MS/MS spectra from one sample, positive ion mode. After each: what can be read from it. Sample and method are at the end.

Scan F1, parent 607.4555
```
55.055 -- 50 <C4H7+>
67.055 -- 90 <C5H7+>
69.071 -- 53 <C5H9+>
79.055 -- 56 <C6H7+>
81.070 -- 100 <C6H9+>
93.070 -- 70 <C7H9+>
95.086 -- 83 <C7H11+>
105.070 -- 54 <C8H9+>
277.216 -- 88 <C18H29O2+>
295.226 -- 56 <C18H31O3+>
```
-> Tentative composition C36H63O7+. CE 27.5.

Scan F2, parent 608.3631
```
69.071 -- 45 <C5H9+>
81.070 -- 60 <C6H9+>
93.070 -- 100 <C7H9+>
95.086 -- 46 <C7H11+>
107.086 -- 31 <C8H11+>
109.101 -- 30 <C8H13+>
121.101 -- 33 <C9H13+>
289.252 -- 43 <C20H33O+>
307.262 -- 86 <C20H35O2+>
325.273 -- 40 <C20H37O3+>
```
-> C29H54NO12+; most likely C29H50O12 as [M+NH4]+. No structure assigned. CE 27.5.

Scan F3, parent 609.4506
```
67.055 -- 17 <C5H7+>
79.055 -- 12 <C6H7+>
81.070 -- 19 <C6H9+>
93.070 -- 15 <C7H9+>
95.086 -- 16 <C7H11+>
169.101 -- 14 <C13H13+>
183.117 -- 12 <C14H15+>
517.404 -- 13 <C36H53O2+ loss of C3H8O3>
591.439 -- 16 <C39H59O4+ loss of H2O>
609.451 -- 100 <precursor>
```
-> Composition C39H61O5+; not identified further. CE 27.5.

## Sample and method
Study organism: Coriandrum sativum
MS platform: Q Exactive
Dataset: Reference metabolome of Coriandrum sativum, several tissues, redundant spectra removed
